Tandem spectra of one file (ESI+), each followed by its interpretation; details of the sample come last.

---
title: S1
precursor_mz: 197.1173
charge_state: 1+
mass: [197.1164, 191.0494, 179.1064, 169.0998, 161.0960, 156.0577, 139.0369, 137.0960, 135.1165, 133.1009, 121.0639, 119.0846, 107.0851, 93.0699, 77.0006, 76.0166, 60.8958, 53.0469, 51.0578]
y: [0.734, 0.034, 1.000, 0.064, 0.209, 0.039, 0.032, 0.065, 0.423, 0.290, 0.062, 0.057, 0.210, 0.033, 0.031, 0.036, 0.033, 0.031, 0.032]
[M+H]+, C11H16O3, CC1(C)CC(O)CC2(C)OC(=O)C=C12, Loliolide [level 2]. Eluted at 805 s.
Fragment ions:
93.0699 C7H9+
107.0851 C8H11+
119.0846 C9H11+
121.0639 C8H9O+
133.1009 C10H13+
135.1165 C10H15+
137.0960 C9H13O+
161.0960 C11H13O+
179.1064 C11H15O2+
197.1164 C11H17O3+ precursor

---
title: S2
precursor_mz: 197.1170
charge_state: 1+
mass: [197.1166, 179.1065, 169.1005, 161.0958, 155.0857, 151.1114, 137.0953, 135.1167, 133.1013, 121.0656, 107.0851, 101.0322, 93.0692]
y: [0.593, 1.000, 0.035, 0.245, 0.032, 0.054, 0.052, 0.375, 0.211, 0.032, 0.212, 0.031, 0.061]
[M+H]+, C11H16O3, CC1(C)CC(O)CC2(C)OC(=O)C=C12, Loliolide [level 2]. Compound class: Organoheterocyclic compounds / Benzofurans. Eluted at 835 s.
Fragment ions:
93.0692 C7H9+
107.0851 C8H11+
133.1013 C10H13+
135.1167 C10H15+
137.0953 C9H13O+
151.1114 C10H15O+
161.0958 C11H13O+
179.1065 C11H15O2+
197.1166 C11H17O3+ precursor

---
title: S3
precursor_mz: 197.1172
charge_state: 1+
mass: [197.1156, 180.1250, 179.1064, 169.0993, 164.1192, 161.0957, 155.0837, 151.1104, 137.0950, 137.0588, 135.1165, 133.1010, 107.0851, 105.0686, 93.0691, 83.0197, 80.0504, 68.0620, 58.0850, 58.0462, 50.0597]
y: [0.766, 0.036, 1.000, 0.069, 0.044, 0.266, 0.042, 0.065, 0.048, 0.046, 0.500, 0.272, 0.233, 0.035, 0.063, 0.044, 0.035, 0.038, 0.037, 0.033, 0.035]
Putatively Loliolide (C11H16O3, [M+H]+): CC1(C)CC(O)CC2(C)OC(=O)C=C12. Eluted at 844 s.
Fragment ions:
93.0691 C7H9+
107.0851 C8H11+
133.1010 C10H13+
135.1165 C10H15+
137.0588 C8H9O2+
137.0950 C9H13O+
161.0957 C11H13O+
179.1064 C11H15O2+
197.1156 C11H17O3+ precursor

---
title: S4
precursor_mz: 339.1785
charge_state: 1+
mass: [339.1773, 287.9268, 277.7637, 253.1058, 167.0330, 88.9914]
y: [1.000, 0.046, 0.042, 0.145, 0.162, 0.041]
No annotation. Eluted at 837 s.

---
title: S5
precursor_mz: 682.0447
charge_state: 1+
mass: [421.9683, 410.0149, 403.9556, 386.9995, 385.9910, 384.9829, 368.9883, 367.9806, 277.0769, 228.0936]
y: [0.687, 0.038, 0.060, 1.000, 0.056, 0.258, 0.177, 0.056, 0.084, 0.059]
No confident match or formula. Eluted at 812 s.

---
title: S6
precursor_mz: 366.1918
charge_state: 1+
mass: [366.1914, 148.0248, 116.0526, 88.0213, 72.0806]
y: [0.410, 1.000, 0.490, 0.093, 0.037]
Unassigned. Eluted at 798 s.

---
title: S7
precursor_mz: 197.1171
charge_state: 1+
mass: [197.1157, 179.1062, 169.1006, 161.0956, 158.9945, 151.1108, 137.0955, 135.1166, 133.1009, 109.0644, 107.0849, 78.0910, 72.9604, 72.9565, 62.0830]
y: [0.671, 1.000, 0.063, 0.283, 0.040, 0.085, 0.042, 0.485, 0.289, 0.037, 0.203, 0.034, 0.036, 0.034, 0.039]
Neutral formula C11H16O3 ([M+H]+); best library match Loliolide, SMILES CC1(C)CC(O)CC2(C)OC(=O)C=C12. Compound class: Benzofurans. Eluted at 823 s.
Fragment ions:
107.0849 C8H11+
109.0644 C7H9O+
133.1009 C10H13+
135.1166 C10H15+
137.0955 C9H13O+
151.1108 C10H15O+
161.0956 C11H13O+
179.1062 C11H15O2+
197.1157 C11H17O3+ precursor

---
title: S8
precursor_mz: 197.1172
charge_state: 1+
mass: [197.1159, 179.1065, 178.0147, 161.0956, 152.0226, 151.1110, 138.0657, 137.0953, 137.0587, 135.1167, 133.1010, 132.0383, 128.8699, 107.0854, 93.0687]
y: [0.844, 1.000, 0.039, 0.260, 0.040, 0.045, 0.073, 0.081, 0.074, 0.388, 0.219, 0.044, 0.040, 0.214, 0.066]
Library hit: Loliolide; C11H16O3; [M+H]+; CC1(C)CC(O)CC2(C)OC(=O)C=C12. Eluted at 847 s.
Fragment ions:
93.0687 C7H9+
107.0854 C8H11+
133.1010 C10H13+
135.1167 C10H15+
137.0587 C8H9O2+
137.0953 C9H13O+
151.1110 C10H15O+
161.0956 C11H13O+
179.1065 C11H15O2+
197.1159 C11H17O3+ precursor

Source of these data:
Source given for the study: environmental samples
Acquired on: Q Exactive
Preparation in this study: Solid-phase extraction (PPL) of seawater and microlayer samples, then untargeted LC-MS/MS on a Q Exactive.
Sample: extract: solid-phase extraction (PPL); setting: seaspray mesocosm; material: filter
Dataset: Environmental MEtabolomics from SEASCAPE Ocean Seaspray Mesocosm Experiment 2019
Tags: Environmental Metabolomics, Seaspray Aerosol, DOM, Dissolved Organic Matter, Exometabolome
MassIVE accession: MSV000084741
